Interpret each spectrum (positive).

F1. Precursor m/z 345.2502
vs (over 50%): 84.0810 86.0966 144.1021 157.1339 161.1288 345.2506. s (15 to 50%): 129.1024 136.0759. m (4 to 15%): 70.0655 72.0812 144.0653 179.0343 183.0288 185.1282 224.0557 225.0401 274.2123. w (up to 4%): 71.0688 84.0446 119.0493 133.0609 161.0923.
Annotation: Ion C16H33N4O4+, likely [M+H]+ of C16H32N4O4; structure open. RT = 3.5 min.
Peaks:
345.2506 C16H33N4O4+ (precursor)
274.2123 C13H28N3O3+ loss of C3H5NO
185.1282 C9H17N2O2+
179.0343 C9H7O4+
161.1288 C7H17N2O2+
157.1339 C8H17N2O+
144.1021 C7H14NO2+
144.0653 C6H10NO3+
136.0759 C8H10NO+
129.1024 C6H13N2O+
86.0966 C5H12N+
84.0810 C5H10N+
72.0812 C4H10N+
70.0655 C4H8N+

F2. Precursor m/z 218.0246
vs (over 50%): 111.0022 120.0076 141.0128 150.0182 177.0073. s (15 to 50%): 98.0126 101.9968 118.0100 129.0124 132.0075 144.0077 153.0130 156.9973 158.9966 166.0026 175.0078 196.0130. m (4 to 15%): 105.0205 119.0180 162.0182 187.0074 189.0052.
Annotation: Unknown. RT = 5.2 min

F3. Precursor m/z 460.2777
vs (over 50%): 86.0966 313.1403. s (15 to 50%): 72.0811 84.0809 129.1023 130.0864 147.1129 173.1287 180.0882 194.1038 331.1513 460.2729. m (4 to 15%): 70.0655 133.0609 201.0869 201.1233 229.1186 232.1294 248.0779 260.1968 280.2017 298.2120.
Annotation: Ion C20H38N5O7+, likely [M+H]+ of C20H37N5O7; structure open. RT = 7.4 min.
Peaks:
460.2729 C20H38N5O7+ (precursor)
331.1513 C14H23N2O7+
313.1403 C14H21N2O6+
298.2120 C15H28N3O3+
280.2017 C15H26N3O2+
260.1968 C12H26N3O3+
248.0779 C10H10N5O3+
232.1294 C9H18N3O4+
229.1186 C10H17N2O4+
201.1233 C9H17N2O3+
201.0869 C8H13N2O4+
194.1038 C8H12N5O+
180.0882 C7H10N5O+
173.1287 C8H17N2O2+
147.1129 C6H15N2O2+
133.0609 C4H9N2O3+
130.0864 C6H12NO2+
129.1023 C6H13N2O+
86.0966 C5H12N+
84.0809 C5H10N+
72.0811 C4H10N+
70.0655 C4H8N+

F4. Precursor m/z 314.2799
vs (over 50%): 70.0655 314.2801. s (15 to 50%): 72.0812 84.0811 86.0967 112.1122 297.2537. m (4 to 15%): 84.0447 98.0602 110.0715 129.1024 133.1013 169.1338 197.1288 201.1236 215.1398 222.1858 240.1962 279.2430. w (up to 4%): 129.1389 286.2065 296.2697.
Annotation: Ion C17H36N3O2+, likely [M+H]+ of C17H35N3O2; structure open. RT = 7.5 min.
Peaks:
314.2801 C17H36N3O2+ (precursor)
297.2537 C17H33N2O2+ loss of NH3
296.2697 C17H34N3O+ loss of H2O
279.2430 C17H31N2O+ loss of H2O + NH3
240.1962 C14H26NO2+ loss of C3H10N2
222.1858 C14H24NO+ loss of C3H12N2O
169.1338 C9H17N2O+
133.1013 C10H13+
129.1389 C7H17N2+
129.1024 C6H13N2O+
112.1122 C7H14N+
110.0715 C5H8N3+
98.0602 C5H8NO+
86.0967 C5H12N+
84.0811 C5H10N+
84.0447 C4H6NO+
72.0812 C4H10N+
70.0655 C4H8N+

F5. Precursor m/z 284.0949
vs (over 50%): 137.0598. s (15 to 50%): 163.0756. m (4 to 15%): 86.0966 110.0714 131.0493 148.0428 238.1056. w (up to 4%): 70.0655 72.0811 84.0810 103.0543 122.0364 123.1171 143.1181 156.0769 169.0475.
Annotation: The ion is C13H18NO4S+. Likely class: Carboxylic acids and derivatives. RT = 7.7 min.
Peaks:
163.0756 C10H11O2+
148.0428 C5H10NO2S+
137.0598 C8H9O2+
131.0493 C9H7O+
86.0966 C5H12N+

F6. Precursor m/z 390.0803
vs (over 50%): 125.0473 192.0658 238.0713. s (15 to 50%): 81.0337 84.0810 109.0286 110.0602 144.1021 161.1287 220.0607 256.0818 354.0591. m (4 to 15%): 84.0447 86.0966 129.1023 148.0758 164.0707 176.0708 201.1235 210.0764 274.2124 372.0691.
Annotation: Ion C11H21NO12P+, likely [M+H]+ of C11H20NO12P; structure open. RT = 5.8 min.
Peaks:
372.0691 C11H19NO11P+ loss of H2O
354.0591 C11H17NO10P+ loss of 2 H2O
210.0764 C10H12NO4+
192.0658 C10H10NO3+
176.0708 C10H10NO2+
164.0707 C9H10NO2+
148.0758 C9H10NO+
144.1021 C7H14NO2+
125.0473 C6H7NO2+•
110.0602 C6H8NO+
109.0286 C6H5O2+
86.0966 C5H12N+
84.0810 C5H10N+
84.0447 C4H6NO+
81.0337 C5H5O+
Structure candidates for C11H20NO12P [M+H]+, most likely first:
O=C(O)CCC(NCC(=O)C(O)C(O)C(O)COP(=O)(O)O)C(=O)O (in silico) 0.12
other 0.88

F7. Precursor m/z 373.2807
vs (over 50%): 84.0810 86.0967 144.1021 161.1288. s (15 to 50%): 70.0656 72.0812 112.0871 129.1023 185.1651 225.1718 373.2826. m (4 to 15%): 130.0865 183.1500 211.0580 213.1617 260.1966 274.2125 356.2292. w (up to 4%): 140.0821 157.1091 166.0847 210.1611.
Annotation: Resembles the [M+H]+ spectrum of leucylvalyllysine (CC(C)CC(N)C(=O)NC(C(=O)NC(CCCCN)C(=O)O)C(C)C, m/z 359.2653); the precursor differs by +CH2. 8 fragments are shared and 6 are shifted. Formula C18H36N4O4, [M+H]+. The link is tentative. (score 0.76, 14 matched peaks). RT = 5.9 min.
Peaks:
373.2826 C18H37N4O4+ (precursor)
274.2125 C13H28N3O3+ loss of C5H9NO
260.1966 C12H26N3O3+
225.1718 C11H21N4O+
185.1651 C10H21N2O+
161.1288 C7H17N2O2+
144.1021 C7H14NO2+
130.0865 C6H12NO2+
129.1023 C6H13N2O+
86.0967 C5H12N+
84.0810 C5H10N+
72.0812 C4H10N+
70.0656 C4H8N+

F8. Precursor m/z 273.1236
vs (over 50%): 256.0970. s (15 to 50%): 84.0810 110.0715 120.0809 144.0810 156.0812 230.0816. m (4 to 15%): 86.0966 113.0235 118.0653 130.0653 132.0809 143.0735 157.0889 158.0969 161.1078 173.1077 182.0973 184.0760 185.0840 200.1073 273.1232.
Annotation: Ion C15H17N2O3+, likely [M+H]+ of C15H16N2O3; structure open. RT = 7.5 min.
Peaks:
273.1232 C15H17N2O3+ (precursor)
256.0970 C15H14NO3+ loss of NH3
230.0816 C13H12NO3+ loss of C2H5N
200.1073 C13H14NO+ loss of C2H3NO2
184.0760 C12H10NO+ loss of C3H7NO2
182.0973 C13H12N+ loss of C2H5NO3
173.1077 C11H13N2+
161.1078 C10H13N2+
158.0969 C11H12N+
156.0812 C11H10N+
144.0810 C10H10N+
132.0809 C9H10N+
130.0653 C9H8N+
120.0809 C8H10N+
118.0653 C8H8N+
113.0235 C5H5O3+
86.0966 C5H12N+
84.0810 C5H10N+

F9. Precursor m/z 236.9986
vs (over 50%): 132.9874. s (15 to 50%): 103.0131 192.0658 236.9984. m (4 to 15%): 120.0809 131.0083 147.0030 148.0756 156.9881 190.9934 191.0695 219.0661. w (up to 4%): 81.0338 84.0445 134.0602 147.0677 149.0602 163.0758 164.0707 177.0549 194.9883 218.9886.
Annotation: Not annotated. RT = 6.6 min

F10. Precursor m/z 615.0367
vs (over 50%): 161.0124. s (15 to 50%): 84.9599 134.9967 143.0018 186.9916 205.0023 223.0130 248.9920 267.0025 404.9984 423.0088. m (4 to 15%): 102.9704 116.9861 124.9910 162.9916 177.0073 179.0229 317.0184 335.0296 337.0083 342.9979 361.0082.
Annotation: No annotation. RT = 4.5 min

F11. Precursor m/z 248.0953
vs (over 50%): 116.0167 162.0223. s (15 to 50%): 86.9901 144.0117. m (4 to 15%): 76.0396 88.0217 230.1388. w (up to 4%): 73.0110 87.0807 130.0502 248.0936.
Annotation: The ion is C10H18NO4S+. This ion alone may not settle the call. RT = 4.9 min.
Peaks:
248.0936 C10H18NO4S+ (precursor)
162.0223 C5H8NO3S+ loss of C5H10O
144.0117 C5H6NO2S+
116.0167 C4H6NOS+
88.0217 C3H6NS+
86.9901 C3H3OS+
76.0396 C2H6NO2+

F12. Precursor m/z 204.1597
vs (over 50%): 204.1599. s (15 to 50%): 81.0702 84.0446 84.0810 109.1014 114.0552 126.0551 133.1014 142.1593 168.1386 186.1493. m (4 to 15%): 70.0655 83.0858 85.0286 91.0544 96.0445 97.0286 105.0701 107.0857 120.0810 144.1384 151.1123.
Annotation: The ion is C10H22NO3+. RT = 7.3 min.
Peaks:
204.1599 C10H22NO3+ (precursor)
186.1493 C10H20NO2+ loss of H2O
168.1386 C10H18NO+ loss of 2 H2O
151.1123 C10H15O+ loss of 2 H2O + NH3
144.1384 C8H18NO+ loss of C2H4O2
142.1593 C9H20N+ loss of CH2O3
133.1014 C10H13+ loss of H9NO3
120.0810 C8H10N+ loss of C2H12O3
109.1014 C8H13+ loss of C2H9NO3
107.0857 C8H11+ loss of C2H11NO3
105.0701 C8H9+ loss of C2H13NO3
97.0286 C5H5O2+
96.0445 C5H6NO+
91.0544 C7H7+
85.0286 C4H5O2+
84.0810 C5H10N+
84.0446 C4H6NO+
83.0858 C6H11+
81.0702 C6H9+
70.0655 C4H8N+

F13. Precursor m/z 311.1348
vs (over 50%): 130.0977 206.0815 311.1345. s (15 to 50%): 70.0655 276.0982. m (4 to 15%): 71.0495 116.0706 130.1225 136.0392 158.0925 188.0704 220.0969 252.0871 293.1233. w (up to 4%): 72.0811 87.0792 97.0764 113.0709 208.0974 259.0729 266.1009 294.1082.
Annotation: Ion C13H19N4O5+, likely [M+H]+ of C13H18N4O5; structure open. Likely class: Carboxylic acids and derivatives. RT = 6.4 min.
Peaks:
311.1345 C13H19N4O5+ (precursor)
276.0982 C13H14N3O4+ loss of H2O + NH3
252.0871 C12H14NO5+ loss of CH5N3
220.0969 C12H14NO3+ loss of CH5N3O2
206.0815 C11H12NO3+
188.0704 C11H10NO2+
158.0925 C6H12N3O2+
136.0392 C7H6NO2+
130.1225 C7H16NO+
130.0977 C5H12N3O+
116.0706 C5H10NO2+
72.0811 C4H10N+
71.0495 C4H7O+
70.0655 C4H8N+

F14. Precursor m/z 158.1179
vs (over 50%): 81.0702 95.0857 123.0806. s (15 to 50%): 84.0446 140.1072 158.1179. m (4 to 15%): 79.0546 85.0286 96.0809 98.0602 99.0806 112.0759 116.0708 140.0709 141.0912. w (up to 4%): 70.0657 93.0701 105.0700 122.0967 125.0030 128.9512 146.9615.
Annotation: Ion C8H16NO2+, likely [M+H]+ of C8H15NO2; structure open. RT = 3.6 min.
Peaks:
158.1179 C8H16NO2+ (precursor)
141.0912 C8H13O2+ loss of NH3
140.1072 C8H14NO+ loss of H2O
123.0806 C8H11O+ loss of H2O + NH3
116.0708 C5H10NO2+ loss of C3H6
112.0759 C6H10NO+ loss of C2H6O
99.0806 C6H11O+ loss of C2H5NO
98.0602 C5H8NO+ loss of C3H8O
96.0809 C6H10N+ loss of C2H6O2
95.0857 C7H11+ loss of CH5NO2
85.0286 C4H5O2+ loss of C4H11N
84.0446 C4H6NO+ loss of C4H10O
81.0702 C6H9+ loss of C2H7NO2
79.0546 C6H7+ loss of C2H9NO2

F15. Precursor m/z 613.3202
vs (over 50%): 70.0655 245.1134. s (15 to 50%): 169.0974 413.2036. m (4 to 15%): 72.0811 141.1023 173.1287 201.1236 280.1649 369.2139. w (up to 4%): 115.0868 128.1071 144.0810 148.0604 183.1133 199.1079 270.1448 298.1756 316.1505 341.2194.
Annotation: Ion C27H45N6O10+, likely [M+H]+ of C27H44N6O10; structure open. Likely class: Polypeptides. RT = 7.4 min.
Peaks:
413.2036 C18H29N4O7+
245.1134 C10H17N2O5+
201.1236 C9H17N2O3+
173.1287 C8H17N2O2+
169.0974 C8H13N2O2+
141.1023 C7H13N2O+
72.0811 C4H10N+
70.0655 C4H8N+
Structure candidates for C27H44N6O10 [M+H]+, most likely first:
CC(NC(=O)C1CCCN1C(=O)C(NC(=O)C(N)C(C)C)C(C)O)C(=O)N1CCCC1C(=O)NC(CCC(=O)O)C(=O)O (in silico) 0.10
other 0.90

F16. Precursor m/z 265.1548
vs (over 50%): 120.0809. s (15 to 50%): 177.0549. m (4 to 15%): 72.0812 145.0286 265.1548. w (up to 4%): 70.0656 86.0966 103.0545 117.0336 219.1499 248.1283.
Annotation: Formula C14H20N2O3, ion [M+H]+. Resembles Phenylalanylvaline (CC(C)C(NC(=O)C(N)Cc1ccccc1)C(=O)O) but not peak for peak; possibly an isomer. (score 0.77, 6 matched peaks). RT = 7.5 min.
Peaks:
265.1548 C14H21N2O3+ (precursor)
219.1499 C13H19N2O+ loss of CH2O2
120.0809 C8H10N+
103.0545 C8H7+
86.0966 C5H12N+
72.0812 C4H10N+
70.0656 C4H8N+

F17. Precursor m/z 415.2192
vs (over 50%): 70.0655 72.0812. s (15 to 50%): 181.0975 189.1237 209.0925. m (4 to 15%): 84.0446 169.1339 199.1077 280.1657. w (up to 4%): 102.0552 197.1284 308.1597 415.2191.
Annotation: Ion C18H31N4O7+, likely [M+H]+ of C18H30N4O7; structure open. RT = 5.0 min.
Peaks:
415.2191 C18H31N4O7+ (precursor)
280.1657 C14H22N3O3+
209.0925 C10H13N2O3+
199.1077 C9H15N2O3+
189.1237 C8H17N2O3+
181.0975 C9H13N2O2+
169.1339 C9H17N2O+
84.0446 C4H6NO+
72.0812 C4H10N+
70.0655 C4H8N+
Structure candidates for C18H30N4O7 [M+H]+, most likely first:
CC(NC(=O)C(NC(=O)C1CCCN1C(=O)C(N)CCC(=O)O)C(C)C)C(=O)O (in silico) 0.15
other 0.85

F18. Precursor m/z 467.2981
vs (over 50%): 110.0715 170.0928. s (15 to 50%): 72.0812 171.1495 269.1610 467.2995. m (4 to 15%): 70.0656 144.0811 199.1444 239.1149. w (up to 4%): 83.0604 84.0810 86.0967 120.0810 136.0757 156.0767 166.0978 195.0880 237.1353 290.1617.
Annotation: Ion C22H39N6O5+, likely [M+H]+ of C22H38N6O5; structure open. Likely class: Polypeptides. RT = 7.4 min.
Peaks:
467.2995 C22H39N6O5+ (precursor)
269.1610 C12H21N4O3+
239.1149 C10H15N4O3+
199.1444 C10H19N2O2+
171.1495 C9H19N2O+
170.0928 C7H12N3O2+
144.0811 C10H10N+
110.0715 C5H8N3+
72.0812 C4H10N+
70.0656 C4H8N+
Structure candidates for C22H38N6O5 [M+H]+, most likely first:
COC(=O)C(Cc1cnc[nH]1)NC(=O)C(NC(=O)C(NC(=O)C(N)C(C)C)C(C)C)C(C)C (in silico) 0.15
other 0.85

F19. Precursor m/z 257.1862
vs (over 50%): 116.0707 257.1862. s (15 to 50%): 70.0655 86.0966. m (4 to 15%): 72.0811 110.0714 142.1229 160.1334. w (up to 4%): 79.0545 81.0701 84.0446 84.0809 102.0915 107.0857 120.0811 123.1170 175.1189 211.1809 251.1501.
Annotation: Ion C13H25N2O3+, likely [M+H]+ of C13H24N2O3; structure open. RT = 7.7 min.
Peaks:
257.1862 C13H25N2O3+ (precursor)
160.1334 C8H18NO2+ loss of C5H7NO
142.1229 C8H16NO+
116.0707 C5H10NO2+
86.0966 C5H12N+
72.0811 C4H10N+
70.0655 C4H8N+
Structure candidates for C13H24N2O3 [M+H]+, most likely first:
NCCCCCCCC(=O)N1CCCC1C(=O)O (in silico) 0.22
other 0.78

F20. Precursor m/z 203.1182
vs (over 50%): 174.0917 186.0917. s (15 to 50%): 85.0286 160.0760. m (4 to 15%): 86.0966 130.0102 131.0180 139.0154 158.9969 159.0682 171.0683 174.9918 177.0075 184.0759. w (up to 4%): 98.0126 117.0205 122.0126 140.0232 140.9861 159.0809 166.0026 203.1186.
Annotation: Ion C12H15N2O+, likely [M+H]+ of C12H14N2O; structure open. RT = 3.6 min.
Peaks:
203.1186 C12H15N2O+ (precursor)
186.0917 C12H12NO+ loss of NH3
174.0917 C11H12NO+ loss of CH3N
160.0760 C10H10NO+ loss of C2H5N
Structure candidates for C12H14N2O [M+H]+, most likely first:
Tetrahydroharmol, CC1NCCc2c1[nH]c1cc(O)ccc21 0.20
1-methyl-2,3,4,9-tetrahydro-1H-pyrido[3,4-b]indol-6-ol, CC1NCCc2c1[nH]c1ccc(O)cc21 0.19
1,2,3,4,5,6-hexahydroazepino[4,5-b]indol-8-ol, Oc1ccc2c3c([nH]c2c1)CCNCC3 0.03
other 0.58

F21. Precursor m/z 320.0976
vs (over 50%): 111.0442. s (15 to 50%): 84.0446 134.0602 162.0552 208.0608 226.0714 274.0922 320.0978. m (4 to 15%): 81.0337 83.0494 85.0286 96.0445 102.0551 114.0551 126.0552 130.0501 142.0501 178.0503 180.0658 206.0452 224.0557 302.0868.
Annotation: The ion is C12H18NO9+. RT = 4.2 min.
Peaks:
320.0978 C12H18NO9+ (precursor)
302.0868 C12H16NO8+ loss of H2O
274.0922 C11H16NO7+ loss of CH2O2
226.0714 C10H12NO5+ loss of C2H6O4
224.0557 C10H10NO5+ loss of C2H8O4
208.0608 C10H10NO4+
206.0452 C10H8NO4+
180.0658 C9H10NO3+
178.0503 C9H8NO3+
162.0552 C9H8NO2+
142.0501 C6H8NO3+
134.0602 C8H8NO+
130.0501 C5H8NO3+
126.0552 C6H8NO2+
114.0551 C5H8NO2+
111.0442 C6H7O2+
102.0551 C4H8NO2+
96.0445 C5H6NO+
85.0286 C4H5O2+
84.0446 C4H6NO+
83.0494 C5H7O+
81.0337 C5H5O+

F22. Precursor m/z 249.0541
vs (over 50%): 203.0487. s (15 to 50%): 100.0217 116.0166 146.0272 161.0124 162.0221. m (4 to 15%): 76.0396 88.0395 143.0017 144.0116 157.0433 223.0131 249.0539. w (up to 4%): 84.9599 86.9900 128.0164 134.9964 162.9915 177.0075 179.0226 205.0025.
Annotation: Ion C8H13N2O5S+, likely [M+H]+ of C8H12N2O5S; structure open. Likely class: Carboxylic acids and derivatives. RT = 5.6 min.
Peaks:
249.0539 C8H13N2O5S+ (precursor)
203.0487 C7H11N2O3S+ loss of CH2O2
162.0221 C5H8NO3S+ loss of C3H5NO2
157.0433 C6H9N2OS+ loss of C2H4O4
146.0272 C5H8NO2S+
144.0116 C5H6NO2S+
143.0017 C2H7O5S+
116.0166 C4H6NOS+
100.0217 C4H6NS+
88.0395 C3H6NO2+
76.0396 C2H6NO2+
Structure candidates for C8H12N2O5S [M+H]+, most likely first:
CC1(C(=O)O)NC(C(=O)NCC(=O)O)CS1 (in silico) 0.17
O=C(O)CNC(=O)C1CSCC(C(=O)O)N1 (in silico) 0.03
other 0.80

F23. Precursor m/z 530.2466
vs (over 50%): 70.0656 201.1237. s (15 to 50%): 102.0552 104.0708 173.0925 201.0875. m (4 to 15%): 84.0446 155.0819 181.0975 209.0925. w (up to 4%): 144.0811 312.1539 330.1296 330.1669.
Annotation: Ion C22H36N5O10+, likely [M+H]+ of C22H35N5O10; structure open. Likely class: Polypeptides. RT = 7.4 min.
Peaks:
209.0925 C10H13N2O3+
201.1237 C9H17N2O3+
201.0875 C8H13N2O4+
181.0975 C9H13N2O2+
173.0925 C7H13N2O3+
155.0819 C7H11N2O2+
104.0708 C4H10NO2+
102.0552 C4H8NO2+
84.0446 C4H6NO+
70.0656 C4H8N+

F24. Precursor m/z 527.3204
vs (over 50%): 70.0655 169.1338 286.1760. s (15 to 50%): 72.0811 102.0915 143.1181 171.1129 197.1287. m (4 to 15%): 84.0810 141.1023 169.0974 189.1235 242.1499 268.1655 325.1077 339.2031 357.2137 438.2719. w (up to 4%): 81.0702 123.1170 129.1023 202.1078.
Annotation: Ion C24H43N6O7+, likely [M+H]+ of C24H42N6O7; structure open. RT = 7.6 min.
Peaks:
438.2719 C21H36N5O5+ loss of C3H7NO2
357.2137 C16H29N4O5+
339.2031 C16H27N4O4+
286.1760 C13H24N3O4+
268.1655 C13H22N3O3+
242.1499 C11H20N3O3+
197.1287 C10H17N2O2+
189.1235 C8H17N2O3+
171.1129 C8H15N2O2+
169.1338 C9H17N2O+
169.0974 C8H13N2O2+
143.1181 C7H15N2O+
141.1023 C7H13N2O+
102.0915 C5H12NO+
84.0810 C5H10N+
72.0811 C4H10N+
70.0655 C4H8N+

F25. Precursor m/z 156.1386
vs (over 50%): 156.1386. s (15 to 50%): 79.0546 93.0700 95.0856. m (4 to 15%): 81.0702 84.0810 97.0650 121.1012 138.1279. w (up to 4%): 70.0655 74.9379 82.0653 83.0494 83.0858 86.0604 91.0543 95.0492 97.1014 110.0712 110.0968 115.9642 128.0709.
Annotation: The ion is C9H18NO+. RT = 7.7 min.
Peaks:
156.1386 C9H18NO+ (precursor)
138.1279 C9H16N+ loss of H2O
121.1012 C9H13+ loss of H2O + NH3
97.1014 C7H13+ loss of C2H5NO
97.0650 C6H9O+ loss of C3H9N
95.0856 C7H11+ loss of C2H7NO
93.0700 C7H9+ loss of C2H9NO
86.0604 C4H8NO+ loss of C5H10
84.0810 C5H10N+ loss of C4H8O
83.0858 C6H11+ loss of C3H7NO
83.0494 C5H7O+ loss of C4H11N
82.0653 C5H8N+ loss of C4H10O
81.0702 C6H9+ loss of C3H9NO
79.0546 C6H7+ loss of C3H11NO
70.0655 C4H8N+ loss of C5H10O

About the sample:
Sample origin: Solanum lycopersicum
Instrument: Q Exactive
Study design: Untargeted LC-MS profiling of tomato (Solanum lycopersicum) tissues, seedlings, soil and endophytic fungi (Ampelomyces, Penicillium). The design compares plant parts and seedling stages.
Sample metadata: method: Scherzo column, positive ESI, Q Exactive; extract: methanol-water (1:1); material: Skin
Project: Tomato Endophyte Positive Mode
